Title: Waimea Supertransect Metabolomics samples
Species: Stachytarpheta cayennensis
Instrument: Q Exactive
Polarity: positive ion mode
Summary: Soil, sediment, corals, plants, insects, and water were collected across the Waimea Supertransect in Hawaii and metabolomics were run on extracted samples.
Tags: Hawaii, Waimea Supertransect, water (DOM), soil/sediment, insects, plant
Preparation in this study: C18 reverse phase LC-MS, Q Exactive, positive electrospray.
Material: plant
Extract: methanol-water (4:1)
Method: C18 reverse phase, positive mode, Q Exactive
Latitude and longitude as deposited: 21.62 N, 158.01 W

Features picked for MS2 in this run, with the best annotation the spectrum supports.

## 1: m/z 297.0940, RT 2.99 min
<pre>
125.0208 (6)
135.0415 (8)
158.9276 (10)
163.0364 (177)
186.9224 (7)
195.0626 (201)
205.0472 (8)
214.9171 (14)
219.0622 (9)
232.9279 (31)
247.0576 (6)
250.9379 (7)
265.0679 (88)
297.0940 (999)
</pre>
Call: Likely formula C12H18O7 ([M+Na]+, ion C12H18NaO7+).
Peaks:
  m/z 135.0415 C6H8NaO2+
  m/z 163.0364 C7H8NaO3+
  m/z 195.0626 C8H12NaO4+
  m/z 219.0622 C10H12NaO4+ (C2H6O3 lost)
  m/z 265.0679 C11H14NaO6+ (CH4O lost)
  m/z 297.0940 precursor

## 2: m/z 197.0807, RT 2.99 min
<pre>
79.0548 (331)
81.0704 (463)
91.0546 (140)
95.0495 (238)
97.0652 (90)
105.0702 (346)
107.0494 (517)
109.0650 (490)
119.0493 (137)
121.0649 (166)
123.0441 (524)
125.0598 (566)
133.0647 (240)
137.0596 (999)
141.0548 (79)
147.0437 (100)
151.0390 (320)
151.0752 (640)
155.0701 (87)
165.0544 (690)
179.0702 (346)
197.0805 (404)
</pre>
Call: The ion is C10H13O4+.
Peaks:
  m/z 79.0548 C6H7+
  m/z 81.0704 C6H9+
  m/z 91.0546 C7H7+
  m/z 95.0495 C6H7O+
  m/z 97.0652 C6H9O+
  m/z 105.0702 C8H9+ (C2H4O4 lost)
  m/z 107.0494 C7H7O+ (C3H6O3 lost)
  m/z 109.0650 C7H9O+ (C3H4O3 lost)
  m/z 119.0493 C8H7O+ (C2H6O3 lost)
  m/z 121.0649 C8H9O+ (C2H4O3 lost)
  m/z 123.0441 C7H7O2+ (C3H6O2 lost)
  m/z 125.0598 C7H9O2+ (C3H4O2 lost)
  m/z 133.0647 C9H9O+ (CH2O2 + H2O lost)
  m/z 137.0596 C8H9O2+ (C2H4O2 lost)
  m/z 141.0548 C7H9O3+ (C3H4O lost)
  m/z 147.0437 C9H7O2+ (CH6O2 lost)
  m/z 151.0390 C8H7O3+ (C2H6O lost)
  m/z 151.0752 C9H11O2+ (CH2O2 lost)
  m/z 155.0701 C8H11O3+ (C2H2O lost)
  m/z 165.0544 C9H9O3+ (CH4O lost)
  m/z 179.0702 C10H11O3+ (H2O lost)
  m/z 197.0805 precursor

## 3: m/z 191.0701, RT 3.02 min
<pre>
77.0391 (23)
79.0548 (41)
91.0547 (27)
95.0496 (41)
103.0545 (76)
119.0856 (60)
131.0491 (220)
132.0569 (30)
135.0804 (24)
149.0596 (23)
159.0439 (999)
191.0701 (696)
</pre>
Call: Level 3: related to the [M+H-H2O]+ ion of Sinapyl alcohol, COc1cc(C=CCO)cc(OC)c1O, with -H2 (-2.0157 Da). Ion formula C11H11O3+. The formula is firmer than the structure.
Peaks:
  m/z 77.0391 C6H5+
  m/z 79.0548 C6H7+
  m/z 91.0547 C7H7+
  m/z 95.0496 C6H7O+ (C5H4O2 lost)
  m/z 103.0545 C8H7+ (C3H4O3 lost)
  m/z 119.0856 C9H11+ (C2O3 lost)
  m/z 131.0491 C9H7O+ (C2H4O2 lost)
  m/z 135.0804 C9H11O+ (C2O2 lost)
  m/z 149.0596 C9H9O2+ (C2H2O lost)
  m/z 159.0439 C10H7O2+ (CH4O lost)
  m/z 191.0701 precursor
